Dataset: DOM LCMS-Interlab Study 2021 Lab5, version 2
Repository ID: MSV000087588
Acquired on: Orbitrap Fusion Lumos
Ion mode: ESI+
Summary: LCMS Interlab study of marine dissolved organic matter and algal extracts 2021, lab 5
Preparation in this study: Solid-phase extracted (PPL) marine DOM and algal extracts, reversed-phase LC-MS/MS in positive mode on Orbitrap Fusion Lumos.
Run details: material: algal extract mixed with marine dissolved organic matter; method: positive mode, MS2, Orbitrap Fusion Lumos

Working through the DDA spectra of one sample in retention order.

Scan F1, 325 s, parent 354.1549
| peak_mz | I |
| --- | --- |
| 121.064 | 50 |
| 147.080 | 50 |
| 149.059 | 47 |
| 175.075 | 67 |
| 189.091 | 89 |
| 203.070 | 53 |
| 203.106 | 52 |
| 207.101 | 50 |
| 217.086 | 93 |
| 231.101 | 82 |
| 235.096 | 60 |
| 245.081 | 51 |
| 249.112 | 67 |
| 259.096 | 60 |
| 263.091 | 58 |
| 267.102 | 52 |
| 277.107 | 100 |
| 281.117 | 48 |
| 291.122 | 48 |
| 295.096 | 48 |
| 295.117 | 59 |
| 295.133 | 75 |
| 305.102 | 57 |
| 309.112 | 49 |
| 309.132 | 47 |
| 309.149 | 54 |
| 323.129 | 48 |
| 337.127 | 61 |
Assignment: C17H24NO7+; most likely C17H20O7 as [M+NH4]+. No structure assigned.
Annotated peaks: 121.064 C8H9O+ | 147.080 C10H11O+ | 149.059 C9H9O2+ | 175.075 C11H11O2+ | 189.091 C12H13O2+ | 203.070 C12H11O3+ | 203.106 C13H15O2+ | 207.101 C12H15O3+ | 217.086 C13H13O3+ | 231.101 C14H15O3+ | 235.096 C13H15O4+ | 245.081 C14H13O4+ | 249.112 C14H17O4+ | 259.096 C15H15O4+ (loss of C2H9NO3) | 263.091 C14H15O5+ (loss of C3H9NO2) | 277.107 C15H17O5+ (loss of C2H7NO2) | 291.122 C16H19O5+ (loss of CH5NO2) | 295.117 C15H19O6+ (loss of C2H5NO) | 305.102 C16H17O6+ (loss of CH7NO) | 309.132 C16H21O6+ (loss of CH3NO) | 337.127 C17H21O7+ (loss of NH3)

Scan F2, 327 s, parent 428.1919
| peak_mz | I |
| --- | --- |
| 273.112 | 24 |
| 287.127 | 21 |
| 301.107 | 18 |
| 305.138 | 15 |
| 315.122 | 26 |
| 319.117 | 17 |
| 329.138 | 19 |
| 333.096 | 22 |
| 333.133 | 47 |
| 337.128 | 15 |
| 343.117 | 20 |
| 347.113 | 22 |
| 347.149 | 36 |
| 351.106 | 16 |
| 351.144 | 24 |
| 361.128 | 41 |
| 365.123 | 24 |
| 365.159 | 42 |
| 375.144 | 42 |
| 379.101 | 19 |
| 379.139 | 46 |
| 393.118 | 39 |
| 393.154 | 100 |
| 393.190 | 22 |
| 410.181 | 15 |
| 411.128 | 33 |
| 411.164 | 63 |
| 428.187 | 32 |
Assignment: The ion is C20H30NO9+.
Annotated peaks: 287.127 C17H19O4+ | 301.107 C17H17O5+ | 305.138 C17H21O5+ | 315.122 C18H19O5+ | 319.117 C17H19O6+ | 329.138 C19H21O5+ (loss of CH9NO4) | 333.096 C17H17O7+ (loss of C3H13NO2) | 333.133 C18H21O6+ (loss of C2H9NO3) | 337.128 C17H21O7+ (loss of C3H9NO2) | 343.117 C19H19O6+ (loss of CH11NO3) | 347.113 C18H19O7+ (loss of C2H11NO2) | 347.149 C19H23O6+ (loss of CH7NO3) | 351.106 C17H19O8+ (loss of C3H11NO) | 351.144 C18H23O7+ (loss of C2H7NO2) | 361.128 C19H21O7+ (loss of CH9NO2) | 365.123 C18H21O8+ (loss of C2H9NO) | 365.159 C19H25O7+ (loss of CH5NO2) | 375.144 C20H23O7+ (loss of 2 H2O + NH3) | 379.139 C19H23O8+ (loss of CH7NO) | 393.154 C20H25O8+ (loss of H2O + NH3) | 410.181 C20H28NO8+ (loss of H2O) | 411.164 C20H27O9+ (loss of NH3) | 428.187 C20H30NO9+ precursor

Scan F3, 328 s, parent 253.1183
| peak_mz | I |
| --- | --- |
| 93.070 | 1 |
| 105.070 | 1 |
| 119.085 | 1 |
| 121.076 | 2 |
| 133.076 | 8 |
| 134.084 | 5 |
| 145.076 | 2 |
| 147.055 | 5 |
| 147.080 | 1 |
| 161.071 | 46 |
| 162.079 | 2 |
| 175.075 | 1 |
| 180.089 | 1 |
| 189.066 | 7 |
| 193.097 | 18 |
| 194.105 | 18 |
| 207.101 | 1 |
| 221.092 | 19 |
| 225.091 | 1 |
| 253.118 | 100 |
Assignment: The ion is C12H17N2O4+.
Annotated peaks: 133.076 C8H9N2+ | 134.084 C8H10N2+• | 145.076 C9H9N2+ | 147.055 C8H7N2O+ | 161.071 C9H9N2O+ (loss of C3H8O3) | 189.066 C10H9N2O2+ (loss of C2H8O2) | 193.097 C10H13N2O2+ (loss of C2H4O2) | 194.105 C10H14N2O2+• | 221.092 C11H13N2O3+ (loss of CH4O) | 253.118 C12H17N2O4+ precursor

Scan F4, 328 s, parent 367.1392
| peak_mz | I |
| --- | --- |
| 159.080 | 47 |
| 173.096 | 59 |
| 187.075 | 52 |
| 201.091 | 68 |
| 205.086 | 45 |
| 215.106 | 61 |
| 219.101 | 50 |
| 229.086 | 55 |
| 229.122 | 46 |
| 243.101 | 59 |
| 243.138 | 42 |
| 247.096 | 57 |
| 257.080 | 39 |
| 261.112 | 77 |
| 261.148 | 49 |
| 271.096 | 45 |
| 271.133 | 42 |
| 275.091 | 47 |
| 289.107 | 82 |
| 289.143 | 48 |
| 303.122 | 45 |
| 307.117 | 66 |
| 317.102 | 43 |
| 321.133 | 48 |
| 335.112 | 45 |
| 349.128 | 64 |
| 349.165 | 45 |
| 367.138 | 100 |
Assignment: The ion is C18H23O8+.
Annotated peaks: 159.080 C11H11O+ | 173.096 C12H13O+ | 187.075 C12H11O2+ | 201.091 C13H13O2+ | 205.086 C12H13O3+ | 215.106 C14H15O2+ | 219.101 C13H15O3+ | 229.086 C14H13O3+ | 229.122 C15H17O2+ | 243.101 C15H15O3+ | 243.138 C16H19O2+ | 247.096 C14H15O4+ | 257.080 C15H13O4+ | 261.112 C15H17O4+ | 261.148 C16H21O3+ | 271.096 C16H15O4+ (loss of C2H8O4) | 271.133 C17H19O3+ (loss of CH4O5) | 275.091 C15H15O5+ (loss of C3H8O3) | 289.107 C16H17O5+ (loss of C2H6O3) | 289.143 C17H21O4+ (loss of CH2O4) | 303.122 C17H19O5+ (loss of CH2O2 + H2O) | 307.117 C16H19O6+ (loss of C2H4O2) | 317.102 C17H17O6+ (loss of CH6O2) | 321.133 C17H21O6+ (loss of CH2O2) | 335.112 C17H19O7+ (loss of CH4O) | 349.128 C18H21O7+ (loss of H2O) | 367.138 C18H23O8+ precursor

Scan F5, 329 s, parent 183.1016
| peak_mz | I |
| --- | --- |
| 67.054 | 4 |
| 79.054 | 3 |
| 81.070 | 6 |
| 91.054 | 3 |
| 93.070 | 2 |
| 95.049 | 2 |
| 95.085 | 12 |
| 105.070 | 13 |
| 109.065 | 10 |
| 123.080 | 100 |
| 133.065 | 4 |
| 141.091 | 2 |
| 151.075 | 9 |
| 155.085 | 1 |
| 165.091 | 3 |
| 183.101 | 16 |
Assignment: The ion is C10H15O3+.
Annotated peaks: 81.070 C6H9+ | 95.085 C7H11+ (loss of C3H4O3) | 105.070 C8H9+ (loss of C2H6O3) | 109.065 C7H9O+ (loss of C3H6O2) | 123.080 C8H11O+ (loss of C2H4O2) | 133.065 C9H9O+ (loss of CH6O2) | 151.075 C9H11O2+ (loss of CH4O) | 183.101 C10H15O3+ precursor

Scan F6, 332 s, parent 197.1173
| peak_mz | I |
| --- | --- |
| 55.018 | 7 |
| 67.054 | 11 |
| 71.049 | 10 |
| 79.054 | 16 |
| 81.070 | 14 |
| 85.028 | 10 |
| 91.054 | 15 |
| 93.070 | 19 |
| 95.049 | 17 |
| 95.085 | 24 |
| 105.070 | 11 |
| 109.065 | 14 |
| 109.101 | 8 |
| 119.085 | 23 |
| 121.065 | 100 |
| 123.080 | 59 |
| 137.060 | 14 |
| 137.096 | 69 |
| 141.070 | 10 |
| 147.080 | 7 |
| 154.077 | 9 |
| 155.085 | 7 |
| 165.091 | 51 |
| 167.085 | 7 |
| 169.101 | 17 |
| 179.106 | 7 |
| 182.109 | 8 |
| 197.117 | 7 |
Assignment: The ion is C11H17O3+.
Annotated peaks: 55.018 C3H3O+ | 67.054 C5H7+ | 71.049 C4H7O+ | 79.054 C6H7+ | 81.070 C6H9+ | 85.028 C4H5O2+ | 91.054 C7H7+ | 93.070 C7H9+ | 95.049 C6H7O+ | 95.085 C7H11+ | 105.070 C8H9+ (loss of C3H8O3) | 109.065 C7H9O+ (loss of C4H8O2) | 109.101 C8H13+ (loss of C3H4O3) | 119.085 C9H11+ (loss of C2H6O3) | 121.065 C8H9O+ (loss of C3H8O2) | 123.080 C8H11O+ (loss of C3H6O2) | 137.060 C8H9O2+ (loss of C3H8O) | 137.096 C9H13O+ (loss of C2H4O2) | 147.080 C10H11O+ (loss of CH6O2) | 165.091 C10H13O2+ (loss of CH4O) | 179.106 C11H15O2+ (loss of H2O) | 197.117 C11H17O3+ precursor

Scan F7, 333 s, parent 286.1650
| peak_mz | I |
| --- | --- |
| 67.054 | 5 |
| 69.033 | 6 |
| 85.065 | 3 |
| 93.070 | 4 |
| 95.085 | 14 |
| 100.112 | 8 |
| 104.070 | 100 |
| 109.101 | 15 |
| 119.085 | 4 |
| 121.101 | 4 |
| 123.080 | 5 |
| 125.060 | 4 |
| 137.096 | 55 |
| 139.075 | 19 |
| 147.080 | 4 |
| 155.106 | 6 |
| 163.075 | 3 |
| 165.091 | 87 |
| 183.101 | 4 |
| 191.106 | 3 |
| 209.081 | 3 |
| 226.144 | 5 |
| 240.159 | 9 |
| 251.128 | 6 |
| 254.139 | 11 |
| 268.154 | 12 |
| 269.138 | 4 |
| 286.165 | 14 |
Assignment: The ion is C14H24NO5+.
Annotated peaks: 67.054 C5H7+ | 69.033 C4H5O+ | 95.085 C7H11+ | 100.112 C6H14N+ | 104.070 C4H10NO2+ | 109.101 C8H13+ | 123.080 C8H11O+ | 125.060 C7H9O2+ | 137.096 C9H13O+ | 139.075 C8H11O2+ | 155.106 C9H15O2+ | 165.091 C10H13O2+ | 226.144 C12H20NO3+ (loss of C2H4O2) | 240.159 C13H22NO3+ (loss of CH2O2) | 251.128 C14H19O4+ (loss of H2O + NH3) | 254.139 C13H20NO4+ (loss of CH4O) | 268.154 C14H22NO4+ (loss of H2O) | 269.138 C14H21O5+ (loss of NH3) | 286.165 C14H24NO5+ precursor

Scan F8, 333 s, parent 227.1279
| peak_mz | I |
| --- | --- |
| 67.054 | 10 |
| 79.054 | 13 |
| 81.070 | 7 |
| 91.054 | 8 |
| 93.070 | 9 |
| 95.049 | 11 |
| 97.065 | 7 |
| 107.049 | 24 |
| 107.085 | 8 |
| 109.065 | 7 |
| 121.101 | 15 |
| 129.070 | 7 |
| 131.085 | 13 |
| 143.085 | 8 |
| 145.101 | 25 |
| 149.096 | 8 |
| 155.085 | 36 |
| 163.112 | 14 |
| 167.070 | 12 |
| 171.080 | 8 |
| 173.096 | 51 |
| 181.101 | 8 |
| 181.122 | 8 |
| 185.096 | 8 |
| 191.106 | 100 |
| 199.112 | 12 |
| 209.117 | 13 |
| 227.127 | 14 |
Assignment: C12H19O4+; most likely C12H18O4 as [M+H]+. No structure assigned.
Annotated peaks: 67.054 C5H7+ | 79.054 C6H7+ | 81.070 C6H9+ | 91.054 C7H7+ | 93.070 C7H9+ | 95.049 C6H7O+ | 97.065 C6H9O+ | 107.049 C7H7O+ | 107.085 C8H11+ | 109.065 C7H9O+ | 121.101 C9H13+ | 129.070 C10H9+ (loss of C2H10O4) | 131.085 C10H11+ (loss of C2H8O4) | 143.085 C11H11+ (loss of CH8O4) | 145.101 C11H13+ (loss of CH6O4) | 149.096 C10H13O+ (loss of C2H6O3) | 155.085 C12H11+ (loss of H8O4) | 163.112 C11H15O+ (loss of CH2O2 + H2O) | 167.070 C9H11O3+ (loss of C3H8O) | 173.096 C12H13O+ (loss of 3 H2O) | 181.122 C11H17O2+ (loss of CH2O2) | 191.106 C12H15O2+ (loss of 2 H2O) | 209.117 C12H17O3+ (loss of H2O) | 227.127 C12H19O4+ precursor

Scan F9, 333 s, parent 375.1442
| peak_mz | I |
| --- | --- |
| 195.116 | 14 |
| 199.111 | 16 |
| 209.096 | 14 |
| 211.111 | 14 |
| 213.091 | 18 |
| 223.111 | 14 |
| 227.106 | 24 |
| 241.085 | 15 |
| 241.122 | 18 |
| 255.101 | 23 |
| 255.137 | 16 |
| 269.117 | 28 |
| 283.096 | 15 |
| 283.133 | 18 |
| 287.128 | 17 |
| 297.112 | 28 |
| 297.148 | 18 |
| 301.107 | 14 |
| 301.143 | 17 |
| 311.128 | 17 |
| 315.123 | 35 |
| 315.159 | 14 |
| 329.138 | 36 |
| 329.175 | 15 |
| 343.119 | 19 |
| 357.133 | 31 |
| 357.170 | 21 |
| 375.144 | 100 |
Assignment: The ion is C20H23O7+.
Annotated peaks: 195.116 C15H15+ | 199.111 C14H15O+ | 209.096 C15H13O+ | 211.111 C15H15O+ | 213.091 C14H13O2+ | 223.111 C16H15O+ | 227.106 C15H15O2+ | 241.085 C15H13O3+ | 241.122 C16H17O2+ | 255.101 C16H15O3+ | 255.137 C17H19O2+ | 269.117 C17H17O3+ | 283.096 C17H15O4+ (loss of C3H8O3) | 283.133 C18H19O3+ (loss of C2H4O4) | 287.128 C17H19O4+ (loss of C3H4O3) | 297.112 C18H17O4+ (loss of C2H6O3) | 297.148 C19H21O3+ (loss of CH2O4) | 301.107 C17H17O5+ (loss of C3H6O2) | 301.143 C18H21O4+ (loss of C2H2O3) | 311.128 C19H19O4+ (loss of CH2O2 + H2O) | 315.123 C18H19O5+ (loss of C2H4O2) | 329.138 C19H21O5+ (loss of CH2O2) | 357.133 C20H21O6+ (loss of H2O) | 375.144 C20H23O7+ precursor

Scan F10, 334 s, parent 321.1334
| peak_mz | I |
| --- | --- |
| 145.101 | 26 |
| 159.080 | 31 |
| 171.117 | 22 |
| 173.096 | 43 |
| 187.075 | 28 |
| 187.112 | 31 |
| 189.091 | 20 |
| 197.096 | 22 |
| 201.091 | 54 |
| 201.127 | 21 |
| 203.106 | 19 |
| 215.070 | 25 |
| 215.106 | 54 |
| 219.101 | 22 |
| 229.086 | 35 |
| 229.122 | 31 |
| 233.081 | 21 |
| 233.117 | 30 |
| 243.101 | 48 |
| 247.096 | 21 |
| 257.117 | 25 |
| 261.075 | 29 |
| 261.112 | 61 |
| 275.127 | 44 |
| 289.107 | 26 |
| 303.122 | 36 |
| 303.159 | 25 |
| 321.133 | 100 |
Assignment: The ion is C17H21O6+.
Annotated peaks: 145.101 C11H13+ | 159.080 C11H11O+ | 171.117 C13H15+ | 173.096 C12H13O+ | 187.075 C12H11O2+ | 187.112 C13H15O+ | 189.091 C12H13O2+ | 197.096 C14H13O+ | 201.091 C13H13O2+ | 201.127 C14H17O+ | 203.106 C13H15O2+ | 215.070 C13H11O3+ | 215.106 C14H15O2+ | 219.101 C13H15O3+ | 229.086 C14H13O3+ (loss of C3H8O3) | 229.122 C15H17O2+ (loss of C2H4O4) | 233.081 C13H13O4+ (loss of C4H8O2) | 233.117 C14H17O3+ (loss of C3H4O3) | 243.101 C15H15O3+ (loss of C2H6O3) | 247.096 C14H15O4+ (loss of C3H6O2) | 257.117 C16H17O3+ (loss of CH2O2 + H2O) | 261.075 C14H13O5+ (loss of C3H8O) | 261.112 C15H17O4+ (loss of C2H4O2) | 275.127 C16H19O4+ (loss of CH2O2) | 289.107 C16H17O5+ (loss of CH4O) | 303.122 C17H19O5+ (loss of H2O) | 321.133 C17H21O6+ precursor

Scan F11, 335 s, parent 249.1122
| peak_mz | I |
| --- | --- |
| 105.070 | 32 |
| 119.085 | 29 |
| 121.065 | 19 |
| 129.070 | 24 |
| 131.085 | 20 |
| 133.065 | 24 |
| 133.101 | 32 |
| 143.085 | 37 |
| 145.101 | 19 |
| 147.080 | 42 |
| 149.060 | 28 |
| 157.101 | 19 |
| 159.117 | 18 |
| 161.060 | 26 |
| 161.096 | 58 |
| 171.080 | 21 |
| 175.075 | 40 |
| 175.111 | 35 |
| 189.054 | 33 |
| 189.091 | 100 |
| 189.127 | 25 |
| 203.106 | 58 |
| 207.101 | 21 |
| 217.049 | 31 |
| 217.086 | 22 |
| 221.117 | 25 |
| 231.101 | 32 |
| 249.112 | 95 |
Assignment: The ion is C14H17O4+.
Annotated peaks: 105.070 C8H9+ | 119.085 C9H11+ | 121.065 C8H9O+ | 129.070 C10H9+ | 131.085 C10H11+ | 133.065 C9H9O+ | 133.101 C10H13+ | 143.085 C11H11+ | 145.101 C11H13+ | 147.080 C10H11O+ | 149.060 C9H9O2+ | 157.101 C12H13+ (loss of C2H4O4) | 159.117 C12H15+ (loss of C2H2O4) | 161.060 C10H9O2+ (loss of C4H8O2) | 161.096 C11H13O+ (loss of C3H4O3) | 171.080 C12H11O+ (loss of C2H6O3) | 175.075 C11H11O2+ (loss of C3H6O2) | 175.111 C12H15O+ (loss of C2H2O3) | 189.054 C11H9O3+ (loss of C3H8O) | 189.091 C12H13O2+ (loss of C2H4O2) | 203.106 C13H15O2+ (loss of CH2O2) | 207.101 C12H15O3+ (loss of C2H2O) | 217.086 C13H13O3+ (loss of CH4O) | 221.117 C13H17O3+ (loss of CO) | 231.101 C14H15O3+ (loss of H2O) | 249.112 C14H17O4+ precursor

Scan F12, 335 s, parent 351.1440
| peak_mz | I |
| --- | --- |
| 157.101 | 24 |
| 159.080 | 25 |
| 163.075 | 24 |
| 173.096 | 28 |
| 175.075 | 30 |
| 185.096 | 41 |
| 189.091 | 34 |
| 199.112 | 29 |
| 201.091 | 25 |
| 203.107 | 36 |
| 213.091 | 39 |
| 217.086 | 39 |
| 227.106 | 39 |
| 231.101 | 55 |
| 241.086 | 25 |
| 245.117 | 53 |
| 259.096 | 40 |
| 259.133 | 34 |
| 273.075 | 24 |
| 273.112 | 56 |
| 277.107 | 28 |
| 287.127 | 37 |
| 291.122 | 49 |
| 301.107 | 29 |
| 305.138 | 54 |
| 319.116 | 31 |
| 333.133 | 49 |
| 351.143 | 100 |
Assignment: The ion is C18H23O7+.
Annotated peaks: 157.101 C12H13+ | 159.080 C11H11O+ | 163.075 C10H11O2+ | 173.096 C12H13O+ | 175.075 C11H11O2+ | 185.096 C13H13O+ | 189.091 C12H13O2+ | 199.112 C14H15O+ | 201.091 C13H13O2+ | 203.107 C13H15O2+ | 213.091 C14H13O2+ | 217.086 C13H13O3+ | 227.106 C15H15O2+ | 231.101 C14H15O3+ | 241.086 C15H13O3+ | 245.117 C15H17O3+ | 259.096 C15H15O4+ (loss of C3H8O3) | 259.133 C16H19O3+ (loss of C2H4O4) | 273.075 C15H13O5+ (loss of C3H10O2) | 273.112 C16H17O4+ (loss of C2H6O3) | 277.107 C15H17O5+ (loss of C3H6O2) | 287.127 C17H19O4+ (loss of CH2O2 + H2O) | 291.122 C16H19O5+ (loss of C2H4O2) | 301.107 C17H17O5+ (loss of CH6O2) | 305.138 C17H21O5+ (loss of CH2O2) | 319.116 C17H19O6+ (loss of CH4O) | 333.133 C18H21O6+ (loss of H2O) | 351.143 C18H23O7+ precursor
